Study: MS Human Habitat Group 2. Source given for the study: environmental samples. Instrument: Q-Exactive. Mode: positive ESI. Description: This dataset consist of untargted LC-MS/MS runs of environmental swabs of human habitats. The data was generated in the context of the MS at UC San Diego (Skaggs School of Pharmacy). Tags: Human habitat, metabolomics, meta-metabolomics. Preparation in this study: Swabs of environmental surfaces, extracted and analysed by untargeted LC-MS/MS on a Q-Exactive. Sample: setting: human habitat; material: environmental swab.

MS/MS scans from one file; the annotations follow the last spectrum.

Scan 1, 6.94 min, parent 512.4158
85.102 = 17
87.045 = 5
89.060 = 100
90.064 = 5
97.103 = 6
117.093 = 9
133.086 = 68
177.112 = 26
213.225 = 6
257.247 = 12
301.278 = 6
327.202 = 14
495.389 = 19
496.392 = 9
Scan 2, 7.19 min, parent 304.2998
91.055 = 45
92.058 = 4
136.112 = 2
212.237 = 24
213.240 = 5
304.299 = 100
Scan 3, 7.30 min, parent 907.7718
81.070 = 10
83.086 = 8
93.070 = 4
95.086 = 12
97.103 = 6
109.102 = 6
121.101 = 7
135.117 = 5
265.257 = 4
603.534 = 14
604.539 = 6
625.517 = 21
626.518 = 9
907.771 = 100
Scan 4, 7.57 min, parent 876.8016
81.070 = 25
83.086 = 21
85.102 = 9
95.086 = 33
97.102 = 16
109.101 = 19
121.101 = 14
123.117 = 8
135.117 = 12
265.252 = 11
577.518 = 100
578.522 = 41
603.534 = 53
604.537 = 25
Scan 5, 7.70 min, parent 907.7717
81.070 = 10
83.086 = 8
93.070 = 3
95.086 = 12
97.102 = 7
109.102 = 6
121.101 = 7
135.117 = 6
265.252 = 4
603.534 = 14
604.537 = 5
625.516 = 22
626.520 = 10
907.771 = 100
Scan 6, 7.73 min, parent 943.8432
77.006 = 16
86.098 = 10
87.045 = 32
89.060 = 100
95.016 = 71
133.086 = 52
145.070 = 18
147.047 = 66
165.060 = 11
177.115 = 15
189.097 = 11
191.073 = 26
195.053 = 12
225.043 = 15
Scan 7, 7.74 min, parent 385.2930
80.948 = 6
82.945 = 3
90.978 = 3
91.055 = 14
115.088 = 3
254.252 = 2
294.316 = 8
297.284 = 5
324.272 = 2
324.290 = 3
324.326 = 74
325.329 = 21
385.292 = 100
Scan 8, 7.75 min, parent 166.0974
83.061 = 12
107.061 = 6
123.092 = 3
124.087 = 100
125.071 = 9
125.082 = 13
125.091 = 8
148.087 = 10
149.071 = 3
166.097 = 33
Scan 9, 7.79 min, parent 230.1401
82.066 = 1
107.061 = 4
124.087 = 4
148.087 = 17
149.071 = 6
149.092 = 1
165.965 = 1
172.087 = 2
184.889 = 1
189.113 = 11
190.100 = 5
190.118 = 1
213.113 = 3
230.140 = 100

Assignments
1 (512.4158): C26H58NO8+; most likely C26H54O8 as [M+NH4]+. No structure assigned. Likely class: Organooxygen compounds.
Fragment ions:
- 85.102 C6H13+
- 89.060 C4H9O2+
- 177.112 C8H17O4+
- 327.202 C14H31O8+
- 495.389 C26H55O8+
Possible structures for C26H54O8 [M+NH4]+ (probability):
- 30% Dodecylheptaglycol, CCCCCCCCCCCCOCCOCCOCCOCCOCCOCCOCCO
- 70% something else
2 (304.2998): The ion is C21H38N+. Likely class: Benzene and substituted derivatives.
Fragment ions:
- 91.055 C7H7+
- 136.112 C9H14N+
- 212.237 C14H30N+
- 304.299 C21H38N+ precursor
3 (907.7718): C57H104O6, [M+Na]+: TG 54:3 or an isomer (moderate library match). (triacylglycerol).
Fragment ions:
- 81.070 C6H9+
- 83.086 C6H11+
- 93.070 C7H9+
- 95.086 C7H11+
- 109.102 C8H13+
- 121.101 C9H13+
- 135.117 C10H15+
- 625.517 C39H70NaO4+
- 907.771 C57H104NaO6+ precursor
4 (876.8016): Lipid: TG 52:2 (C55H102O6, [M+NH4]+).
Fragment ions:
- 81.070 C6H9+
- 83.086 C6H11+
- 85.102 C6H13+
- 95.086 C7H11+
- 97.102 C7H13+
- 109.101 C8H13+
- 121.101 C9H13+
- 123.117 C9H15+
- 135.117 C10H15+
- 265.252 C18H33O+
- 577.518 C37H69O4+
- 603.534 C39H71O4+
5 (907.7717): [M+Na]+ of C57H104O6. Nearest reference: TG 54:3; the fit is partial. Class: triacylglycerol.
Fragment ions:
- 81.070 C6H9+
- 83.086 C6H11+
- 93.070 C7H9+
- 95.086 C7H11+
- 97.102 C7H13+
- 109.102 C8H13+
- 121.101 C9H13+
- 135.117 C10H15+
- 265.252 C18H33O+
- 625.516 C39H70NaO4+
- 907.771 C57H104NaO6+ precursor
6 (943.8432): The ion is C59H111N2O6+. Another ion of the same compound would help confirm this.
Fragment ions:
- 87.045 C4H7O2+
- 191.073 C14H9N+•
- 195.053 C9H9NO4+•
7 (385.2930): No annotation.
8 (166.0974): The ion is C8H12N3O+.
Fragment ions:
- 83.061 C4H7N2+
- 107.061 C6H7N2+
- 124.087 C6H10N3+
- 125.071 C6H9N2O+
- 148.087 C8H10N3+
- 166.097 C8H12N3O+ precursor
9 (230.1401): The ion is C12H16N5+.
Fragment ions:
- 82.066 C5H8N+
- 107.061 C6H7N2+
- 124.087 C6H10N3+
- 148.087 C8H10N3+
- 172.087 C10H10N3+
- 189.113 C10H13N4+
- 213.113 C12H13N4+
- 230.140 C12H16N5+ precursor
